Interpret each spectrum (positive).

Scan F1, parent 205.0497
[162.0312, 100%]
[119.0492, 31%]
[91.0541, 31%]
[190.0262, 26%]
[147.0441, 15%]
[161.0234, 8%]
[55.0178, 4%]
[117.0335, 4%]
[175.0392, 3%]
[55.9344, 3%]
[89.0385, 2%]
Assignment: The ion is C11H9O4+. It comes off at 376 s.
Assigned peaks: 55.0178 C3H3O+ (loss of C8H6O3); 91.0541 C7H7+ (loss of C4H2O4); 119.0492 C8H7O+ (loss of C3H2O3); 147.0441 C9H7O2+ (loss of C2H2O2); 161.0234 C9H5O3+ (loss of C2H4O); 162.0312 C9H6O3+•; 190.0262 C10H6O4+•

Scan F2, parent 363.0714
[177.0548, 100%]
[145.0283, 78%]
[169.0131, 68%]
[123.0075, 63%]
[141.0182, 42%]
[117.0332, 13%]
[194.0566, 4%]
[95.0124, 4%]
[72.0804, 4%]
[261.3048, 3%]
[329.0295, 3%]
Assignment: Ion formula probably C17H15O9+. It comes off at 376 s.
Assigned peaks: 117.0332 C8H5O+; 141.0182 C6H5O4+; 145.0283 C9H5O2+; 169.0131 C7H5O5+ (loss of C10H10O4); 177.0548 C10H9O3+ (loss of C7H6O6)

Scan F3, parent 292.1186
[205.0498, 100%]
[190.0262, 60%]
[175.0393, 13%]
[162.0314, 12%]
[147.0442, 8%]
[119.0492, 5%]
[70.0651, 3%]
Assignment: The ion is C15H18NO5+. It comes off at 377 s.
Assigned peaks: 119.0492 C8H7O+ (loss of C7H11NO4); 147.0442 C9H7O2+ (loss of C6H11NO3); 162.0314 C9H6O3+•; 175.0393 C10H7O3+ (loss of C5H11NO2); 190.0262 C10H6O4+•; 205.0498 C11H9O4+ (loss of C4H9NO)

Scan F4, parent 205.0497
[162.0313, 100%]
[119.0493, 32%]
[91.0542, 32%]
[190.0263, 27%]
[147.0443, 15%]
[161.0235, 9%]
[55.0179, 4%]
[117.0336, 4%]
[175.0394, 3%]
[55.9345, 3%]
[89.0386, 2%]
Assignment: The ion is C11H9O4+. It comes off at 379 s.
Assigned peaks: 55.0179 C3H3O+ (loss of C8H6O3); 91.0542 C7H7+ (loss of C4H2O4); 119.0493 C8H7O+ (loss of C3H2O3); 147.0443 C9H7O2+ (loss of C2H2O2); 161.0235 C9H5O3+ (loss of C2H4O); 162.0313 C9H6O3+•; 190.0263 C10H6O4+•

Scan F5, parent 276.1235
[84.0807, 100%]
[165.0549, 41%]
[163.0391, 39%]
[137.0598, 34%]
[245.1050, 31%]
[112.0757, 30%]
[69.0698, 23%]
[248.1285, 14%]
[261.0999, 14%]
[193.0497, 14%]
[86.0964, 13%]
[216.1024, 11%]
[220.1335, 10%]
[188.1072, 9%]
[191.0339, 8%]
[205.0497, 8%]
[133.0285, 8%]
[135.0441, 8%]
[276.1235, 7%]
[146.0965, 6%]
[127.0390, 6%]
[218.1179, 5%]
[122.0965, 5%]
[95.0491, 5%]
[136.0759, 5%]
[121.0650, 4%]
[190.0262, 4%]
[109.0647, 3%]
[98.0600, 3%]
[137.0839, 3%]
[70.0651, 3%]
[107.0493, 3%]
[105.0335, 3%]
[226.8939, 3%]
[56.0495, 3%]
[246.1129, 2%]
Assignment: Likely formula C15H17NO4 ([M+H]+, ion C15H18NO4+). It comes off at 380 s.
Assigned peaks: 69.0698 C5H9+; 84.0807 C5H10N+ (loss of C10H8O4); 86.0964 C5H12N+ (loss of C10H6O4); 95.0491 C6H7O+ (loss of C9H11NO3); 112.0757 C6H10NO+ (loss of C9H8O3); 121.0650 C8H9O+ (loss of C7H9NO3); 122.0965 C8H12N+ (loss of C7H6O4); 127.0390 C6H7O3+ (loss of C9H11NO); 133.0285 C8H5O2+ (loss of C7H13NO2); 135.0441 C8H7O2+ (loss of C7H11NO2); 136.0759 C8H10NO+ (loss of C7H8O3); 137.0598 C8H9O2+ (loss of C7H9NO2); 146.0965 C10H12N+ (loss of C5H6O4); 163.0391 C9H7O3+ (loss of C6H11NO); 165.0549 C9H9O3+ (loss of C6H9NO); 188.1072 C12H14NO+ (loss of C3H4O3); 191.0339 C10H7O4+ (loss of C5H11N); 193.0497 C10H9O4+ (loss of C5H9N); 205.0497 C11H9O4+ (loss of C4H9N); 216.1024 C13H14NO2+ (loss of C2H4O2); 218.1179 C13H16NO2+ (loss of C2H2O2); 220.1335 C13H18NO2+ (loss of C2O2); 245.1050 C14H15NO3+•; 248.1285 C14H18NO3+ (loss of CO); 261.0999 C14H15NO4+•; 276.1235 C15H18NO4+ precursor

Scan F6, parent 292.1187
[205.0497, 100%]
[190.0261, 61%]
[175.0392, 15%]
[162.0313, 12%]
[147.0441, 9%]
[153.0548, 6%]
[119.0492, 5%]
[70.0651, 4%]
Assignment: The ion is C15H18NO5+. It comes off at 381 s.
Assigned peaks: 70.0651 C4H8N+; 119.0492 C8H7O+ (loss of C7H11NO4); 147.0441 C9H7O2+ (loss of C6H11NO3); 153.0548 C8H9O3+ (loss of C7H9NO2); 162.0313 C9H6O3+•; 175.0392 C10H7O3+ (loss of C5H11NO2); 190.0261 C10H6O4+•; 205.0497 C11H9O4+ (loss of C4H9NO)

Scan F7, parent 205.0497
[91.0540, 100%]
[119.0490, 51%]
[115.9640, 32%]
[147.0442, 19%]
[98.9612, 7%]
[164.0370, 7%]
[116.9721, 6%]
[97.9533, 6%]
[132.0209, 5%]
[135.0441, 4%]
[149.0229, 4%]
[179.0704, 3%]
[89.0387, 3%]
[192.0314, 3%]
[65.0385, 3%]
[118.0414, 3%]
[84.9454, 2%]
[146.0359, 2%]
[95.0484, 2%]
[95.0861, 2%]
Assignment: The ion is C11H9O4+. It comes off at 382 s.
Assigned peaks: 91.0540 C7H7+ (loss of C4H2O4); 119.0490 C8H7O+ (loss of C3H2O3); 135.0441 C8H7O2+ (loss of C3H2O2); 147.0442 C9H7O2+ (loss of C2H2O2)

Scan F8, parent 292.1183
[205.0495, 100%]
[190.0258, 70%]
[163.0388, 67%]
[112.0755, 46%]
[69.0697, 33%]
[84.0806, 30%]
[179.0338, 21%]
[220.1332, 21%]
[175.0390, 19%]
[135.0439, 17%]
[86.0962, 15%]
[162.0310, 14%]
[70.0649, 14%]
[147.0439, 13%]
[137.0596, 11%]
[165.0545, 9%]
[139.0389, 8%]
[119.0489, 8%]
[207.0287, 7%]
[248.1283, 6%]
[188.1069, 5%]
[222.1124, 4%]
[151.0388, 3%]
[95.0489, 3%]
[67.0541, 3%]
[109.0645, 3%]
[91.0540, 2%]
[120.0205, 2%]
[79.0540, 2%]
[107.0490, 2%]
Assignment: Likely formula C15H17NO5 ([M+H]+, ion C15H18NO5+). It comes off at 384 s.
Assigned peaks: 69.0697 C5H9+; 70.0649 C4H8N+; 84.0806 C5H10N+; 86.0962 C5H12N+; 112.0755 C6H10NO+ (loss of C9H8O4); 119.0489 C8H7O+ (loss of C7H11NO4); 135.0439 C8H7O2+ (loss of C7H11NO3); 137.0596 C8H9O2+ (loss of C7H9NO3); 139.0389 C7H7O3+ (loss of C8H11NO2); 147.0439 C9H7O2+ (loss of C6H11NO3); 162.0310 C9H6O3+•; 163.0388 C9H7O3+ (loss of C6H11NO2); 165.0545 C9H9O3+ (loss of C6H9NO2); 175.0390 C10H7O3+ (loss of C5H11NO2); 179.0338 C9H7O4+ (loss of C6H11NO); 188.1069 C12H14NO+ (loss of C3H4O4); 190.0258 C10H6O4+•; 205.0495 C11H9O4+ (loss of C4H9NO); 207.0287 C10H7O5+ (loss of C5H11N); 220.1332 C13H18NO2+ (loss of C2O3); 222.1124 C12H16NO3+ (loss of C3H2O2); 248.1283 C14H18NO3+ (loss of CO2)

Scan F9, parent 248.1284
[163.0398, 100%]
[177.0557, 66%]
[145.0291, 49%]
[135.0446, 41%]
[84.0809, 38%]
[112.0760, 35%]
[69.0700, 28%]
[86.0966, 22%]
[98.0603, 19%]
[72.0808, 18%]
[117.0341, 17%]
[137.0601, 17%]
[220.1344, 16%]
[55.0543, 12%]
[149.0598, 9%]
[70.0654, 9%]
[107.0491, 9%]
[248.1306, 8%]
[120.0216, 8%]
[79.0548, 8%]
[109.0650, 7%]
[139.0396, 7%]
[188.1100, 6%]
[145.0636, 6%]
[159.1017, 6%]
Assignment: Likely formula C14H17NO3 ([M+H]+, ion C14H18NO3+). Likely class: Cinnamic acids and derivatives. It comes off at 385 s.
Candidates for C14H17NO3 [M+H]+, with the chance of each: COc1cc(C=CC(=O)N2CCCC2)ccc1O: 20%; COc1ccc(C=CC(=O)N2CCCC2)cc1O: 6%; something else: 74%
Assigned peaks: 55.0543 C4H7+ (loss of C10H11NO3); 69.0700 C5H9+ (loss of C9H9NO3); 70.0654 C4H8N+ (loss of C10H10O3); 72.0808 C4H10N+ (loss of C10H8O3); 79.0548 C6H7+ (loss of C8H11NO3); 84.0809 C5H10N+ (loss of C9H8O3); 86.0966 C5H12N+ (loss of C9H6O3); 98.0603 C5H8NO+ (loss of C9H10O2); 107.0491 C7H7O+ (loss of C7H11NO2); 109.0650 C7H9O+ (loss of C7H9NO2); 112.0760 C6H10NO+ (loss of C8H8O2); 117.0341 C8H5O+ (loss of C6H13NO2); 135.0446 C8H7O2+ (loss of C6H11NO); 137.0601 C8H9O2+ (loss of C6H9NO); 139.0396 C7H7O3+ (loss of C7H11N); 145.0291 C9H5O2+ (loss of C5H13NO); 149.0598 C9H9O2+ (loss of C5H9NO); 159.1017 C8H15O3+ (loss of C6H3N); 163.0398 C9H7O3+ (loss of C5H11N); 248.1306 C14H18NO3+ precursor

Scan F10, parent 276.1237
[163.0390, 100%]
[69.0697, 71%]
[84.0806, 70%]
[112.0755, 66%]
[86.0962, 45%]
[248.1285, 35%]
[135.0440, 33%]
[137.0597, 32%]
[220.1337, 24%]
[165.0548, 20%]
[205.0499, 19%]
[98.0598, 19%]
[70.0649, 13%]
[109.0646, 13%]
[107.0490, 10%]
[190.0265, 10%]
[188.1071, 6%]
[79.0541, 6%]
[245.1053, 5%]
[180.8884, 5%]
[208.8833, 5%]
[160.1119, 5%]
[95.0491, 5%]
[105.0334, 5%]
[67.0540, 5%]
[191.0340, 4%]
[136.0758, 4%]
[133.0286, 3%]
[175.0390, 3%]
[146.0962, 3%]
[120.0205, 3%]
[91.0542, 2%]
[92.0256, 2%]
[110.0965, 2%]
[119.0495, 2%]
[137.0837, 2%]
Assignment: Likely formula C15H17NO4 ([M+H]+, ion C15H18NO4+). It comes off at 387 s.
Assigned peaks: 67.0540 C5H7+; 69.0697 C5H9+; 70.0649 C4H8N+; 79.0541 C6H7+ (loss of C9H11NO4); 84.0806 C5H10N+ (loss of C10H8O4); 86.0962 C5H12N+ (loss of C10H6O4); 95.0491 C6H7O+ (loss of C9H11NO3); 98.0598 C5H8NO+ (loss of C10H10O3); 105.0334 C7H5O+ (loss of C8H13NO3); 107.0490 C7H7O+ (loss of C8H11NO3); 109.0646 C7H9O+ (loss of C8H9NO3); 112.0755 C6H10NO+ (loss of C9H8O3); 135.0440 C8H7O2+ (loss of C7H11NO2); 136.0758 C8H10NO+ (loss of C7H8O3); 137.0597 C8H9O2+ (loss of C7H9NO2); 160.1119 C11H14N+ (loss of C4H4O4); 163.0390 C9H7O3+ (loss of C6H11NO); 165.0548 C9H9O3+ (loss of C6H9NO); 188.1071 C12H14NO+ (loss of C3H4O3); 191.0340 C10H7O4+ (loss of C5H11N); 205.0499 C11H9O4+ (loss of C4H9N); 220.1337 C13H18NO2+ (loss of C2O2); 248.1285 C14H18NO3+ (loss of CO)

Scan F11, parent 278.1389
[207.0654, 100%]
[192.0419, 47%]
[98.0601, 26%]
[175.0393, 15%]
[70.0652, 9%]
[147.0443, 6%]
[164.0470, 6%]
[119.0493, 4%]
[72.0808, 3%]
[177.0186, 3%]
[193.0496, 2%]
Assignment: The ion is C15H20NO4+. Likely class: Cinnamic acids and derivatives. It comes off at 388 s.
Assigned peaks: 70.0652 C4H8N+; 98.0601 C5H8NO+ (loss of C10H12O3); 119.0493 C8H7O+ (loss of C7H13NO3); 147.0443 C9H7O2+ (loss of C6H13NO2); 175.0393 C10H7O3+ (loss of C5H13NO); 192.0419 C10H8O4+•; 207.0654 C11H11O4+ (loss of C4H9N)

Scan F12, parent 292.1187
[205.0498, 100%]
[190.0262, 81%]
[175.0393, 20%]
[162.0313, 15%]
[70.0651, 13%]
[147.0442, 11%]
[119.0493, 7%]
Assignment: Likely formula C15H17NO5 ([M+H]+, ion C15H18NO5+). It comes off at 391 s.
Assigned peaks: 70.0651 C4H8N+; 119.0493 C8H7O+ (loss of C7H11NO4); 147.0442 C9H7O2+ (loss of C6H11NO3); 162.0313 C9H6O3+•; 175.0393 C10H7O3+ (loss of C5H11NO2); 190.0262 C10H6O4+•; 205.0498 C11H9O4+ (loss of C4H9NO)

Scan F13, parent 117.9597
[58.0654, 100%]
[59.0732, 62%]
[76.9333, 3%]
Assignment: Not annotated. It comes off at 392 s.

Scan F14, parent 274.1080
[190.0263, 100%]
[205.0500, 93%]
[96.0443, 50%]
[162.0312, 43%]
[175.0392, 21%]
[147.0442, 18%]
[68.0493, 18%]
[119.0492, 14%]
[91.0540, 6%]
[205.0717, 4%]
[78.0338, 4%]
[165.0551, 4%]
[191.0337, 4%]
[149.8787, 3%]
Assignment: The ion is C15H16NO4+. Likely class: Benzodioxoles. It comes off at 393 s.
Assigned peaks: 68.0493 C4H6N+; 78.0338 C5H4N+ (loss of C10H12O4); 91.0540 C7H7+ (loss of C8H9NO4); 96.0443 C5H6NO+ (loss of C10H10O3); 119.0492 C8H7O+ (loss of C7H9NO3); 147.0442 C9H7O2+ (loss of C6H9NO2); 162.0312 C9H6O3+•; 165.0551 C9H9O3+ (loss of C6H7NO); 175.0392 C10H7O3+ (loss of C5H9NO); 190.0263 C10H6O4+•; 205.0500 C11H9O4+ (loss of C4H7N)

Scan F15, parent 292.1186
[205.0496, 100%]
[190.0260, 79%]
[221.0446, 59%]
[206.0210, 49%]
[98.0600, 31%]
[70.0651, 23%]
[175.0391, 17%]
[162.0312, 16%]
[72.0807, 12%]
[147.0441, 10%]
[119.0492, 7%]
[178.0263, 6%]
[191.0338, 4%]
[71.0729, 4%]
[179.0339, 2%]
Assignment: The ion is C15H18NO5+. It comes off at 393 s.
Assigned peaks: 70.0651 C4H8N+; 72.0807 C4H10N+; 98.0600 C5H8NO+ (loss of C10H10O4); 119.0492 C8H7O+ (loss of C7H11NO4); 147.0441 C9H7O2+ (loss of C6H11NO3); 162.0312 C9H6O3+•; 175.0391 C10H7O3+ (loss of C5H11NO2); 190.0260 C10H6O4+•; 205.0496 C11H9O4+ (loss of C4H9NO); 206.0210 C10H6O5+•; 221.0446 C11H9O5+ (loss of C4H9N)

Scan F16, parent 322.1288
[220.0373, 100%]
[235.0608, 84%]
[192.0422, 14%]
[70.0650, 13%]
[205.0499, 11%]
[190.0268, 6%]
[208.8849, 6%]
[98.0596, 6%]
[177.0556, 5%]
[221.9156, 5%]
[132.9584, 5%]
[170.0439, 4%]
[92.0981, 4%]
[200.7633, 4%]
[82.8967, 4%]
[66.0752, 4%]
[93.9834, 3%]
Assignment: The ion is C16H20NO6+. It comes off at 395 s.
Assigned peaks: 70.0650 C4H8N+; 98.0596 C5H8NO+; 170.0439 C7H8NO4+ (loss of C9H12O2); 192.0422 C10H8O4+•; 205.0499 C11H9O4+ (loss of C5H11NO2); 220.0373 C11H8O5+•; 235.0608 C12H11O5+ (loss of C4H9NO)

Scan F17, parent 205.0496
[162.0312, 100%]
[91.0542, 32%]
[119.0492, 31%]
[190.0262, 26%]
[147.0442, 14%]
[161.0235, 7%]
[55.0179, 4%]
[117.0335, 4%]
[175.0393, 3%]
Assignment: The ion is C11H9O4+. May be an in-source fragment. It comes off at 395 s.
Assigned peaks: 91.0542 C7H7+ (loss of C4H2O4); 119.0492 C8H7O+ (loss of C3H2O3); 147.0442 C9H7O2+ (loss of C2H2O2); 161.0235 C9H5O3+ (loss of C2H4O); 162.0312 C9H6O3+•; 190.0262 C10H6O4+•

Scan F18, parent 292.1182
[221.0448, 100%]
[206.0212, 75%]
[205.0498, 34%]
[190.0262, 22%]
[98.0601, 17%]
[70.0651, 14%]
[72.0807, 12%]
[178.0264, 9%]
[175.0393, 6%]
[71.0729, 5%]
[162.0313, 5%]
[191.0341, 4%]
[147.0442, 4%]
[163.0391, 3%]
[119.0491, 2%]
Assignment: The ion is C15H18NO5+. It comes off at 396 s.
Assigned peaks: 70.0651 C4H8N+; 72.0807 C4H10N+; 98.0601 C5H8NO+ (loss of C10H10O4); 175.0393 C10H7O3+ (loss of C5H11NO2); 190.0262 C10H6O4+•; 191.0341 C10H7O4+ (loss of C5H11NO); 205.0498 C11H9O4+ (loss of C4H9NO); 206.0212 C10H6O5+•; 221.0448 C11H9O5+ (loss of C4H9N)

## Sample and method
Sample origin: Piper
Instrument: Orbitrap ID-X
Preparation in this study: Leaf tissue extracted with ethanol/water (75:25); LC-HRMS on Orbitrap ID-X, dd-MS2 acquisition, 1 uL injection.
Material: leaf
Extract: ethanol/water 75:25
Method: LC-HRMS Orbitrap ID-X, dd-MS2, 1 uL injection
Dataset: Piper Plants LC-HRMS Screening
